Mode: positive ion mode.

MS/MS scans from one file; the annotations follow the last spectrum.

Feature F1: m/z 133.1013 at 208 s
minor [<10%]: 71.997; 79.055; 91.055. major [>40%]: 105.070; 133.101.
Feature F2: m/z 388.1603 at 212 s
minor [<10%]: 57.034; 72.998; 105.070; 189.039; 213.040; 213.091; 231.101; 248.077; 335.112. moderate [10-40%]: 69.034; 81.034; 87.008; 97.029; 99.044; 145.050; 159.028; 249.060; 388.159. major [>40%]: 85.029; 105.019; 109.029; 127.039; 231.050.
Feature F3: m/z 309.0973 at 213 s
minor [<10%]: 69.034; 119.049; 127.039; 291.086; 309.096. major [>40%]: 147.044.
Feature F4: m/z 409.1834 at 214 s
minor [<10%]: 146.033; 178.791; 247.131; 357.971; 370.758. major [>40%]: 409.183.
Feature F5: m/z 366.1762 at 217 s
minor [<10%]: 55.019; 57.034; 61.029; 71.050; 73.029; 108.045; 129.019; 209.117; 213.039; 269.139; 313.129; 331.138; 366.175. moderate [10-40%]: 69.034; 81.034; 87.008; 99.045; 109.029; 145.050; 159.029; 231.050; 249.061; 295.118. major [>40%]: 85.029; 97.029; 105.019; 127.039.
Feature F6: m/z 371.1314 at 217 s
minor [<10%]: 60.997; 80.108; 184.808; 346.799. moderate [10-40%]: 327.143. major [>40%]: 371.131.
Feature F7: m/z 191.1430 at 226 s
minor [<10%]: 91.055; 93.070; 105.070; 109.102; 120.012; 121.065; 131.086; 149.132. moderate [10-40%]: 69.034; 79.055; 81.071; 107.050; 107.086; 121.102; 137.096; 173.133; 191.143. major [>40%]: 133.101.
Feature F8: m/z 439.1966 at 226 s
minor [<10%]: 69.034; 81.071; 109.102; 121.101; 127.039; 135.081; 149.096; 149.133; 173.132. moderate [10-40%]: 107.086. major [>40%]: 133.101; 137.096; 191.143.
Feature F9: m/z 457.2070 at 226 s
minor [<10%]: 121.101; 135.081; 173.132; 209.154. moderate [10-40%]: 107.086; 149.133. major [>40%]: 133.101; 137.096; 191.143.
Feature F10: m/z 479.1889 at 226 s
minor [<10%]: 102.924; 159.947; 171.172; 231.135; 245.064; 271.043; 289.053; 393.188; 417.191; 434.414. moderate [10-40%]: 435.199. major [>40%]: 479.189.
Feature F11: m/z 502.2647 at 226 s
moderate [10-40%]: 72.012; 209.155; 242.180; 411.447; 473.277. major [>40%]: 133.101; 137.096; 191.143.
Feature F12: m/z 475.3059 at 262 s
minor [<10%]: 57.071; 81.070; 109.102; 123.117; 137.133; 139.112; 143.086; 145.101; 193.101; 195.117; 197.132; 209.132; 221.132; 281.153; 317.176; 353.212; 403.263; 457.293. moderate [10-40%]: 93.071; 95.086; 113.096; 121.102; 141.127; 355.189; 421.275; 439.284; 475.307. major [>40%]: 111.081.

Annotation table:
F1 (133.1013): Ion formula C10H13+; adduct and structure open.
F2 (388.1603): Likely formula C17H22O9 ([M+NH4]+, ion C17H26NO9+). Likely class: Organooxygen compounds.
Candidates for C17H22O9 [M+NH4]+, with the chance of each: O=C(O)CC(=O)OCC1OC(OCCc2ccccc2)C(O)C(O)C1O (in silico) (15%); not listed (85%)
F3 (309.0973): Ion formula C15H17O7+; adduct and structure open. Likely class: Cinnamic acids and derivatives.
F4 (409.1834): No annotation.
F5 (366.1762): Likely formula C15H24O9 ([M+NH4]+, ion C15H28NO9+).
Candidates for C15H24O9 [M+NH4]+, with the chance of each: CCC=CCCOC1OC(COC(=O)CC(=O)O)C(O)C(O)C1O (43%); not listed (57%)
F6 (371.1314): Likely formula C15H24O9 ([M+Na]+, ion C15H24NaO9+). This ion alone may not settle the call.
F7 (191.1430): Ion formula C13H19O+; adduct and structure open.
Candidates, with the chance of each: CC1=CC(=O)CC(C)(C)C1C=CC(C)O as [M+H-H2O]+ (8%); 4-(2,6,6-Trimethylcyclohexa-1,3-dienyl)but-3-en-2-one, CC(=O)C=CC1=C(C)C=CCC1(C)C as [M+H]+ (5%); CC(=O)C=CC1C(C)=CCC(O)C1(C)C as [M+H-H2O]+ (4%); Megastigmatrienone, C=CC=CC1C(C)=CC(=O)CC1(C)C as [M+H]+ (3%); not listed (80%)
F8 (439.1966): Ion formula C22H31O9+; adduct and structure open.
F9 (457.2070): Ion formula C22H33O10+; adduct and structure open. Likely class: Fatty Acyls.
F10 (479.1889): Likely formula C22H32O10 ([M+Na]+, ion C22H32NaO10+).
Candidates for C22H32O10 [M+Na]+, with the chance of each: CC1=CC(=O)CC(C)(C)C1C=CC(C)OC1OC(COC(=O)CC(=O)O)C(O)C(O)C1O (in silico) (16%); not listed (84%)
F11 (502.2647): Likely formula C24H36O10 ([M+NH4]+, ion C24H40NO10+). Likely class: Fatty Acyls.
F12 (475.3059): Ion formula C28H43O6+; adduct and structure open. Likely class: Steroids and steroid derivatives.
